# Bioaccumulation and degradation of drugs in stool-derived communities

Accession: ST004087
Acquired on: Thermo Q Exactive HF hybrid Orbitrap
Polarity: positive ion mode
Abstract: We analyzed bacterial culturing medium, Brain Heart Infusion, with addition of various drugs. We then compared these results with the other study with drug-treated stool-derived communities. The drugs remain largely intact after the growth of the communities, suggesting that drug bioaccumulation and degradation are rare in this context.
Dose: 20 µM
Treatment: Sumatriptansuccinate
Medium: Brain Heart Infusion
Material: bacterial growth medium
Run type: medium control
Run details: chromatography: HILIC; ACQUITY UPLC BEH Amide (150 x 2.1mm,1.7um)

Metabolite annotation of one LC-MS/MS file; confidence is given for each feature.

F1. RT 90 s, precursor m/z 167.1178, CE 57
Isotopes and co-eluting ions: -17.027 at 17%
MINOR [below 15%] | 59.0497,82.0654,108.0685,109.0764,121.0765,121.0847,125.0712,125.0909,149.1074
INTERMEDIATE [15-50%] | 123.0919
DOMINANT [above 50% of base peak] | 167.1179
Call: Composition C9H15N2O+; not identified further.
Assigned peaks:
59.0497 C3H7O+
82.0654 C5H8N+ (loss of C4H7NO)
109.0764 C6H9N2+ (loss of C3H6O)
121.0765 C7H9N2+ (loss of C2H6O)
123.0919 C7H11N2+ (loss of C2H4O)
125.0712 C6H9N2O+ (loss of C3H6)
149.1074 C9H13N2+ (loss of H2O)
167.1179 C9H15N2O+ (precursor)

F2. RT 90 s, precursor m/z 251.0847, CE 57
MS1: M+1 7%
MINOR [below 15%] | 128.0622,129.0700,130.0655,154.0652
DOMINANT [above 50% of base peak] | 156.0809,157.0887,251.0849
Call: Best ion formula, uncertain: C12H15N2O2S+.
Assigned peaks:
129.0700 C10H9+
130.0655 C9H8N+
154.0652 C11H8N+ (loss of CH7NO2S)
156.0809 C11H10N+ (loss of CH5NO2S)
157.0887 C11H11N+•
251.0849 C12H15N2O2S+ (precursor)

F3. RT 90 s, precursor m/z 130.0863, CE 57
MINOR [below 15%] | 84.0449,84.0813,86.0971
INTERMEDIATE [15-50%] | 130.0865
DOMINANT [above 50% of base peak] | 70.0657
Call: Composition C6H12NO2+; not identified further.
Candidates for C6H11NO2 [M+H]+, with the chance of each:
O=C(O)CC1CCCN1 0.11
other 0.89
Assigned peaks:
70.0657 C4H8N+ (loss of C2H4O2)
84.0449 C4H6NO+ (loss of C2H6O)
84.0813 C5H10N+ (loss of CH2O2)
86.0971 C5H12N+ (loss of CO2)
130.0865 C6H12NO2+ (precursor)

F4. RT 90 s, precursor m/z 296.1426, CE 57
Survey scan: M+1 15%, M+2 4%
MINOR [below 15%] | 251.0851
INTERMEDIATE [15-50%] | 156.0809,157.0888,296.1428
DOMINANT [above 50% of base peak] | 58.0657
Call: C14H21N3O2S, seen as [M+H]+. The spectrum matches sumatriptan, CNS(=O)(=O)Cc1ccc2[nH]cc(CCN(C)C)c2c1 (MSI level 2). Belongs to Organoheterocyclic compounds > Indoles and derivatives.
Assigned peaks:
58.0657 C3H8N+ dimethyliminium
156.0809 C11H10N+
157.0888 C11H11N+•
251.0851 C12H15N2O2S+ (loss of C2H7N)
296.1428 C14H22N3O2S+ (precursor)

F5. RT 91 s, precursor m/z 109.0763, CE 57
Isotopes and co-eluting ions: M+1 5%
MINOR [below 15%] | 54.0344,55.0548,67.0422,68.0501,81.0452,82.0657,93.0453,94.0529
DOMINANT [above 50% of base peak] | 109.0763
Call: Composition C6H9N2+; not identified further. Class: Diazines.
Assigned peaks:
54.0344 C3H4N+ (loss of C3H5N)
55.0548 C4H7+ (loss of C2H2N2)
68.0501 C4H6N+ (loss of C2H3N)
81.0452 C4H5N2+ (loss of C2H4)
82.0657 C5H8N+ (loss of HCN)
93.0453 C5H5N2+ (loss of CH4)
94.0529 C5H6N2+•
109.0763 C6H9N2+ (precursor)
